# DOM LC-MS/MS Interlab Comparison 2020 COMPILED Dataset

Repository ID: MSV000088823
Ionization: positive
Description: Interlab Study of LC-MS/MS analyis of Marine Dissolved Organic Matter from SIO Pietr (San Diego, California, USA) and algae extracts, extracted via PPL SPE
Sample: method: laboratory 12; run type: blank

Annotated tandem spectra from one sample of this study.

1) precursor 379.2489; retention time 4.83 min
over 20% | 89.061 133.086 177.113
5 to 20% | 73.029 [C3H5O2+] 80.055 87.045 [C4H7O2+] 102.068 124.081 155.100 164.105 199.126
up to 5% | 58.042 90.064 107.071 134.090 146.094 221.139 283.177
Assignment: Tentative composition C22H35O5+. Estimated probability 0.74.

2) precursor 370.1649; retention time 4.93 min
over 20% | 89.061 370.166 [C21H24NO5+ precursor]
5 to 20% | 58.066 [C3H8N+] 73.030 [C3H5O2+] 133.087 268.134 [C17H18NO2+ loss of C4H6O3] 328.155 [C19H22NO4+ loss of C2H2O]
up to 5% | 58.042 80.055 87.045 [C4H7O2+] 102.068 124.081 177.113 193.066 [C14H9O+ loss of C7H15NO4] 211.076 [C14H11O2+ loss of C7H13NO3] 219.081 [C16H11O+ loss of C5H13NO4] 237.092 [C16H13O2+ loss of C5H11NO3] 310.145 [C19H20NO3+ loss of C2H4O2]
Assignment: [M+H]+ of C21H23NO5: Diacetylmorphine (Heroin), CC(=O)Oc1ccc2c3c1OC1C(OC(C)=O)C=CC4C(C2)N(C)CCC341, or an isomer much like it. Estimated probability 0.91.
Candidates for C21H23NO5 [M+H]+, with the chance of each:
- Diacetylmorphine (Heroin), CC(=O)Oc1ccc2c3c1OC1C(OC(C)=O)C=CC4C(C2)N(C)CCC341 (24%)
- other (76%)

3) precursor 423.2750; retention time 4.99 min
over 20% | 89.061 133.086 177.113
5 to 20% | 73.029 [C3H5O2+] 80.055 87.045 [C4H7O2+] 102.068 124.081 155.100 199.126 221.139
up to 5% | 90.064 134.090 146.094 164.105
Assignment: Level 4: C24H38O6 | [M+H]+.

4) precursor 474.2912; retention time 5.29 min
over 20% | 87.045 [C4H7O2+] 89.061 [C4H9O2+] 103.040 [C4H7O3+] 133.087 177.113
5 to 20% | 73.030 [C3H5O2+] 80.055 90.064 102.068 103.076 [C5H11O2+] 124.081 131.071 [C6H11O3+] 147.066 [C6H11O4+] 199.126 221.139 [C10H21O5+]
up to 5% | 73.066 [C4H9O+] 134.090 155.100
Assignment: Ion C20H44NO11+, likely [M+NH4]+ of C20H40O11; structure open. Estimated probability 0.96.
Candidates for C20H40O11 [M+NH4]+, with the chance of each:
- CCOC(=O)COCCOCCOCCOCCOCCOCCOCCOCCO (in silico) (19%)
- other (81%)

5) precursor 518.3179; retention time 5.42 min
over 20% | 87.045 [C4H7O2+] 89.061 [C4H9O2+] 103.040 [C4H7O3+] 133.086 177.113
5 to 20% | 73.030 [C3H5O2+] 80.056 102.068 103.076 [C5H11O2+] 117.092 [C6H13O2+] 124.081 131.071 [C6H11O3+] 147.065 [C6H11O4+] 221.139 [C10H21O5+]
up to 5% | 73.066 [C4H9O+] 155.100 175.098 [C8H15O4+] 199.126
Assignment: Ion C22H48NO12+, likely [M+NH4]+ of C22H44O12; structure open. Class: Carboxylic acids and derivatives. Estimated probability 0.91.
Candidates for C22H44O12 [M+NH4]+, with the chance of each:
- CCOC(=O)COCCOCCOCCOCCOCCOCCOCCOCCOCCO (in silico) (20%)
- COC(=O)CCOCCOCCOCCOCCOCCOCCOCCOCCOCCO (3%)
- other (77%)

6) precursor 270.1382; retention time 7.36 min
over 20% | 126.067 [C5H8N3O+ loss of C6H12N2S] 168.088 [C6H10N5O+ loss of C5H10S] 196.066 [C7H10N5S+ loss of C4H10O] 214.076 [C7H12N5OS+ loss of C4H8] 252.129 [C11H18N5S+ loss of H2O] 270.139 [C11H20N5OS+ precursor]
5 to 20% | 58.066 [C3H8N+] 70.066 [C4H8N+] 86.036 150.078 [C6H8N5+ loss of C5H12OS] 152.057 [C5H6N5O+ loss of C6H14S] 157.018 [C4H5N4OS+ loss of C7H15N] 197.049 255.115
up to 5% | 83.061 [C4H7N2+ loss of C7H13N3OS] 132.023 [C3H6N3OS+ loss of C8H14N2] 199.053 215.080
Assignment: Ion C11H20N5OS+, likely [M+H]+ of C11H19N5OS; structure open. Class: Triazines. Estimated probability 0.98.
Candidates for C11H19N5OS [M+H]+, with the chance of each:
- CS(=O)c1nc(NC2CC2)nc(NC(C)(C)C)n1 (40%)
- other (60%)

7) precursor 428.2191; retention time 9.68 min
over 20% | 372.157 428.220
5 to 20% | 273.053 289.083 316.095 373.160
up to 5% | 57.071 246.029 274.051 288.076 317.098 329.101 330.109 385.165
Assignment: Not annotated.

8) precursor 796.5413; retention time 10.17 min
over 20% | 57.071 [C4H9+] 87.045 [C4H7O2+] 89.061 [C4H9O2+] 133.087 233.191 [C16H25O+] 277.217 [C18H29O2+]
5 to 20% | 121.066 [C8H9O+] 131.071 [C6H11O3+] 147.081 [C10H11O+] 149.097 [C10H13O+] 165.092 [C10H13O2+] 177.113 321.244 [C20H33O3+] 796.547 [C40H78NO14+ precursor]
up to 5% | 73.066 107.071 [C4H11O3+] 175.098 [C8H15O4+] 779.517
Assignment: Ion C40H78NO14+, likely [M+NH4]+ of C40H74O14; structure open. Class: Benzene and substituted derivatives. Estimated probability 0.98.
Candidates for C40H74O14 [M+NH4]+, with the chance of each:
- Triton X-100.13, CC(C)(C)CC(C)(C)c1ccc(OCCOCCOCCOCCOCCOCCOCCOCCOCCOCCOCCOCCOCCO)cc1 (48%)
- CCCCCCCCc1ccc(OCCOCCOCCOCCOCCOCCOCCOCCOCCOCCOCCOCCOCCO)cc1 (15%)
- other (37%)

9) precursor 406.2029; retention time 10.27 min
over 20% | 212.119 [C13H14N3+ loss of C13H10N2] 406.204 [C26H24N5+ precursor]
5 to 20% | 94.066 [C6H8N+] 119.061 [C7H7N2+] 195.092 [C13H11N2+] 213.122 313.146
Assignment: Composition C26H24N5+; not identified further. Class: Benzene and substituted derivatives. Estimated probability 0.98.

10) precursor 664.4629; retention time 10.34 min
over 20% | 57.071 [C4H9+] 87.045 [C4H7O2+] 89.061 [C4H9O2+] 121.066 [C8H9O+] 133.087 177.113 233.191 [C16H25O+] 277.217 [C18H29O2+] 495.268
5 to 20% | 131.071 [C6H11O3+] 147.081 [C10H11O+] 165.092 [C10H13O2+] 383.142 439.205 496.271 551.331 647.441 [C34H63O11+ loss of NH3] 664.465 [C34H66NO11+ precursor]
Assignment: Ion C34H66NO11+, likely [M+NH4]+ of C34H62O11; structure open. Estimated probability 0.98.
Candidates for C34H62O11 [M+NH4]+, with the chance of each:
- Oxtoxynol-10, CC(C)(C)CC(C)(C)c1ccc(OCCOCCOCCOCCOCCOCCOCCOCCOCCOCCO)cc1 (48%)
- CCCCCCCCc1ccc(OCCOCCOCCOCCOCCOCCOCCOCCOCCOCCO)cc1 (10%)
- other (42%)

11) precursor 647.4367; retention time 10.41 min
over 20% | 57.071 [C4H9+] 87.045 [C4H7O2+] 89.061 [C4H9O2+] 121.066 [C8H9O+] 133.087 233.191 [C16H25O+] 277.217 [C18H29O2+]
5 to 20% | 131.071 [C6H11O3+] 147.081 [C10H11O+] 149.097 [C10H13O+] 165.092 [C10H13O2+] 177.113
up to 5% | 73.066 163.112 175.097 191.107 209.118 [C12H17O3+] 321.243
Assignment: Composition C34H63O11+; not identified further. Estimated probability 0.93.

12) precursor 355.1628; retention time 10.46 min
over 20% | 204.064 [C9H11NNaO3+ loss of C9H13NO] 355.163 [C18H24N2NaO4+ precursor]
5 to 20% | 55.056 [C4H7+] 57.071 [C4H9+] 69.071 [C5H9+] 81.071 [C6H9+] 83.087 [C6H11+] 91.059 95.086 [C7H11+] 97.103 [C7H13+] 109.102 [C8H13+] 205.068 218.869 244.059 [C11H11NNaO4+ loss of C7H13N] 271.070 [C12H12N2NaO4+ loss of C6H12] 308.900 324.327 326.911
Assignment: [M+Na]+ of C18H24N2O4: Isoxaben, CCC(C)(CC)c1cc(NC(=O)c2c(OC)cccc2OC)on1, or an isomer much like it. Class: Benzene and substituted derivatives. Estimated probability 0.93.
Candidates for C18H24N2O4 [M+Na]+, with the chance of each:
- Isoxaben, CCC(C)(CC)c1cc(NC(=O)c2c(OC)cccc2OC)on1 (35%)
- 10-(2-cyanoprop-2-enoyloxy)decyl 2-cyanoprop-2-enoate, C=C(C#N)C(=O)OCCCCCCCCCCOC(=O)C(=C)C#N (3%)
- other (62%)

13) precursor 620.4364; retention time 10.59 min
over 20% | 57.071 [C4H9+] 89.061 [C4H9O2+] 121.066 [C8H9O+] 133.087 177.113 233.191 [C16H25O+] 277.217 [C18H29O2+]
5 to 20% | 87.045 [C4H7O2+] 131.071 [C6H11O3+] 147.081 [C10H11O+] 165.092 [C10H13O2+] 209.118 [C12H17O3+] 321.243 491.287 [C24H43O10+ loss of C8H19N] 603.412 620.440 [C32H62NO10+ precursor]
up to 5% | 149.097 [C10H13O+] 221.139
Assignment: Ion C32H62NO10+, likely [M+NH4]+ of C32H58O10; structure open. Estimated probability 1.00.
Candidates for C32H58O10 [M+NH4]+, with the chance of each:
- Igepal CA, CC(C)(C)CC(C)(C)c1ccc(OCCOCCOCCOCCOCCOCCOCCOCCOCCO)cc1 (48%)
- CCCCCCCCc1ccc(OCCOCCOCCOCCOCCOCCOCCOCCOCCO)cc1 (10%)
- other (42%)

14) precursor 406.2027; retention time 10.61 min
over 20% | 212.119 [C13H14N3+ loss of C13H10N2] 406.205 [C26H24N5+ precursor]
5 to 20% | 94.066 [C6H8N+] 119.061 [C7H7N2+] 195.093 [C13H11N2+] 213.123 313.146 [C20H17N4+ loss of C6H7N]
Assignment: Composition C26H24N5+; not identified further. Class: Benzene and substituted derivatives. Estimated probability 0.98.

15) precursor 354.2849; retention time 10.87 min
over 20% | 59.050 [C3H7O+] 103.076 [C5H11O2+]
5 to 20% | 57.071 [C4H9+] 87.045 [C4H7O2+] 101.097 [C6H13O+] 119.071 [C5H11O3+]
up to 5% | 55.055 83.087 [C6H11+] 89.061 [C4H9O2+] 104.080 163.133 199.074
Assignment: Ion C17H40NO6+, likely [M+NH4]+ of C17H36O6; structure open. Class: Organooxygen compounds. Estimated probability 0.93.
Candidates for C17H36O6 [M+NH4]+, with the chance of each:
- CCCCOCCOCCOCOCCOCCOCCCC (42%)
- other (58%)

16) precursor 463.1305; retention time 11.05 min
over 20% | 91.058 [C4H11S+] 223.064 225.044 299.063 [C16H13NO3S+•]
5 to 20% | 73.048 167.056 224.065 226.044 227.023 281.052 283.031 [C15H9NO3S+•] 285.011 300.063 355.071 [C19H10F3N2O2+ loss of C4H12OS]
up to 5% | 149.045 297.083 [C20H10FN2+ loss of C3H12F2O3S]
Assignment: Composition C23H22F3N2O3S+; not identified further. Estimated probability 0.99.

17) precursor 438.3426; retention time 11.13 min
over 20% | 89.061 [C4H9O2+] 133.087 227.201 [C14H27O2+]
5 to 20% | 228.205 239.150 [C10H23O6+ loss of C12H25NO]
up to 5% | 57.071 177.113
Assignment: Ion C22H48NO7+, likely [M+NH4]+ of C22H44O7; structure open. Estimated probability 0.96.

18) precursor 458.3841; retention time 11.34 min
over 20% | 83.087 [C6H11+] 100.113 [C6H14N+] 118.123 [C6H16NO+] 119.086 [C9H11+] 270.244 [C16H32NO2+ loss of C10H20O3]
5 to 20% | 55.055 [C4H7+] 69.071 [C5H9+] 71.087 [C5H11+] 89.061 121.066 [C8H9O+] 133.087 135.117 [C10H15+] 144.102 [C7H14NO2+] 153.128 [C10H17O+] 252.234 [C16H30NO+] 271.247 288.254 315.182
Assignment: Ion C26H52NO5+, likely [M+H]+ of C26H51NO5; structure open. Estimated probability 0.94.

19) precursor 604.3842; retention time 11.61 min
over 20% | 87.045 [C4H7O2+] 177.128 [C12H17O+] 207.102 [C12H15O3+] 263.165 [C16H23O3+]
5 to 20% | 121.065 [C8H9O+] 163.076 [C10H11O2+] 178.132 219.139 [C14H19O2+] 264.168
up to 5% | 208.106 441.323
Assignment: [M+NH4]+ of C34H50O8: Cc1cc(CCC(=O)OCCOCCOCCOC(=O)CCc2cc(C)c(O)c(C(C)(C)C)c2)cc(C(C)(C)C)c1O, or an isomer much like it. Class: Benzene and substituted derivatives. Estimated probability 0.94.
Candidates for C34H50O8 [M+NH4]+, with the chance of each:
- Cc1cc(CCC(=O)OCCOCCOCCOC(=O)CCc2cc(C)c(O)c(C(C)(C)C)c2)cc(C(C)(C)C)c1O (43%)
- other (57%)

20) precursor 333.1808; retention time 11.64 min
over 20% | 57.071 [C4H9+] 71.087 [C5H11+] 89.061 165.055 [C9H9O3+ loss of C9H16N2O]
5 to 20% | 85.102 [C6H13+] 151.097 [C6H15O4+ loss of C12H10N2] 166.058
up to 5% | 133.087 333.181 [C18H25N2O4+ precursor]
Assignment: Isoxaben, CCC(C)(CC)c1cc(NC(=O)c2c(OC)cccc2OC)on1; C18H24N2O4, [M+H]+. No standard was run. Estimated probability 0.98.
Candidates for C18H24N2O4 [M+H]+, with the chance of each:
- Isoxaben, CCC(C)(CC)c1cc(NC(=O)c2c(OC)cccc2OC)on1 (98%)
- other (2%)

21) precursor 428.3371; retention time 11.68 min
over 20% | 55.055 [C4H7+] 57.071 [C4H9+] 67.055 [C5H7+] 69.071 [C5H9+] 71.087 [C5H11+] 81.071 [C6H9+] 83.087 [C6H11+] 95.086 [C7H11+] 97.102 [C7H13+] 109.102 [C8H13+] 111.118 [C8H15+] 121.102 [C9H13+] 123.118 [C9H15+] 133.101 137.133 [C10H17+] 301.290 319.301 [C22H39O+ loss of C2H7NO4] 336.327 [C22H42NO+ loss of C2H4O4]
Assignment: Composition C24H46NO5+; not identified further. Estimated probability 0.96.

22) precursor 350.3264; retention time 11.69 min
over 20% | 57.071 [C4H9+] 71.087 [C5H11+] 85.102 [C6H13+] 89.061 133.087 151.097 [C6H15O4+ loss of C13H29N]
5 to 20% | 99.118 [C7H15+] 107.071 [C4H11O3+] 333.303 [C19H41O4+ loss of NH3]
up to 5% | 69.071 [C5H9+] 72.090 109.102 113.133 [C8H17+] 152.100
Assignment: Ion C19H44NO4+, likely [M+NH4]+ of C19H40O4; structure open. Class: Organooxygen compounds. Estimated probability 0.99.
Candidates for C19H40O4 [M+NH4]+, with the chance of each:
- 2-[2-(2-tridecoxyethoxy)ethoxy]ethanol, CCCCCCCCCCCCCOCCOCCOCCO (53%)
- 2-[2-[2-(11-methyldodecoxy)ethoxy]ethoxy]ethanol, CC(C)CCCCCCCCCCOCCOCCOCCO (7%)
- other (40%)

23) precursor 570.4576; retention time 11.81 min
over 20% | 89.061 [C4H9O2+] 133.086
5 to 20% | 57.071 [C4H9+] 71.087 [C5H11+] 85.102 [C6H13+] 177.113 371.229
up to 5% | 87.045 [C4H7O2+] 107.071 [C4H11O3+]
Assignment: Level 3: related to the [M+NH4]+ ion of Polidocanol, CCCCCCCCCCCCOCCOCCOCCOCCOCCOCCOCCOCCOCCO, with -CH2O (-30.0106 Da). Formula C29H60O9, [M+NH4]+. Treat the relationship as a lead only.

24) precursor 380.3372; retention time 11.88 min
over 20% | 89.061 133.087 195.123 [C8H19O5+ loss of C12H27N]
5 to 20% | 57.071 [C4H9+] 71.087 [C5H11+] 85.102 [C6H13+] 107.071 [C4H11O3+] 151.097 [C6H15O4+] 177.113 363.312 [C20H43O5+ loss of NH3]
up to 5% | 90.064 196.127
Assignment: [M+NH4]+ of C20H42O5: 3,6,9,12-Tetraoxatetracosan-1-ol, CCCCCCCCCCCCOCCOCCOCCOCCO, or an isomer much like it. Class: Organooxygen compounds. Estimated probability 0.97.
Candidates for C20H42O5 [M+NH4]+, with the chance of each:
- 3,6,9,12-Tetraoxatetracosan-1-ol, CCCCCCCCCCCCOCCOCCOCCOCCO (40%)
- 2-[2-[2-[2-(5-methylundecoxy)ethoxy]ethoxy]ethoxy]ethanol, CCCCCCC(C)CCCCOCCOCCOCCOCCO (5%)
- other (55%)

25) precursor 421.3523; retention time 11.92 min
over 20% | 89.061 133.086 239.149
5 to 20% | 57.071 [C4H9+] 71.087 [C5H11+] 151.097 [C6H15O4+] 177.113 195.123 [C8H19O5+] 403.301
up to 5% | 85.102 [C6H13+] 87.045 107.071 [C4H11O3+] 149.024 404.303
Assignment: Ion C23H49O6+, likely [M+H]+ of C23H48O6; structure open. Class: Organooxygen compounds. Estimated probability 0.96.
Candidates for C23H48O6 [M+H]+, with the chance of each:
- 2-[2-[2-[2-(2-tridecoxyethoxy)ethoxy]ethoxy]ethoxy]ethanol, CCCCCCCCCCCCCOCCOCCOCCOCCOCCO (48%)
- other (52%)

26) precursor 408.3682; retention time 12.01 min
over 20% | 89.061 133.086 195.123 [C8H19O5+]
5 to 20% | 57.071 [C4H9+] 71.087 [C5H11+] 85.102 [C6H13+] 107.071 [C4H11O3+] 151.097 [C6H15O4+] 177.113 196.127 213.121 368.390
up to 5% | 81.071 83.087 95.086 [C7H11+] 109.102 [C8H13+] 197.190 [C13H25O+] 212.119
Assignment: Ion C22H50NO5+, likely [M+NH4]+ of C22H46O5; structure open. Class: Organooxygen compounds. Estimated probability 0.90.
Candidates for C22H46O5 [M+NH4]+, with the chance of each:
- 2-[2-[2-(2-tetradecoxyethoxy)ethoxy]ethoxy]ethanol, CCCCCCCCCCCCCCOCCOCCOCCOCCO (53%)
- other (47%)

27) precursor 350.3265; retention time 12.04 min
over 20% | 89.061 151.097 [C6H15O4+ loss of C13H29N]
5 to 20% | 57.071 [C4H9+] 71.087 [C5H11+] 85.102 [C6H13+] 107.071 [C4H11O3+] 133.086
up to 5% | 90.064
Assignment: Ion C19H44NO4+, likely [M+NH4]+ of C19H40O4; structure open. Class: Organooxygen compounds. Estimated probability 0.98.
Candidates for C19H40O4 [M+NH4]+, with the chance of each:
- 2-[2-(2-tridecoxyethoxy)ethoxy]ethanol, CCCCCCCCCCCCCOCCOCCOCCO (53%)
- 2-[2-[2-(11-methyldodecoxy)ethoxy]ethoxy]ethanol, CC(C)CCCCCCCCCCOCCOCCOCCO (7%)
- other (40%)

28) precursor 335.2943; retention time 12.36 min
over 20% | 57.071 [C4H9+] 67.055 [C5H7+] 69.071 [C5H9+] 81.071 [C6H9+] 89.061 95.086 [C7H11+] 109.102 [C8H13+] 123.118 [C9H15+] 151.097 165.056 166.059 335.295 [C22H39O2+ precursor]
5 to 20% | 71.087 [C5H11+] 83.087 [C6H11+] 85.102 [C6H13+] 90.064 97.102 [C7H13+] 133.087
Assignment: Composition C22H39O2+; not identified further. Estimated probability 1.00.

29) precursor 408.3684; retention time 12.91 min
over 20% | 89.061 133.086 195.123 [C8H19O5+]
5 to 20% | 57.071 [C4H9+] 107.071 [C4H11O3+] 151.097 [C6H15O4+] 177.113 196.127
up to 5% | 71.087 [C5H11+]
Assignment: Ion C22H50NO5+, likely [M+NH4]+ of C22H46O5; structure open. Estimated probability 0.93.
Candidates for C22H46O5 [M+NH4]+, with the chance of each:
- 2-[2-[2-(2-tetradecoxyethoxy)ethoxy]ethoxy]ethanol, CCCCCCCCCCCCCCOCCOCCOCCOCCO (55%)
- other (45%)
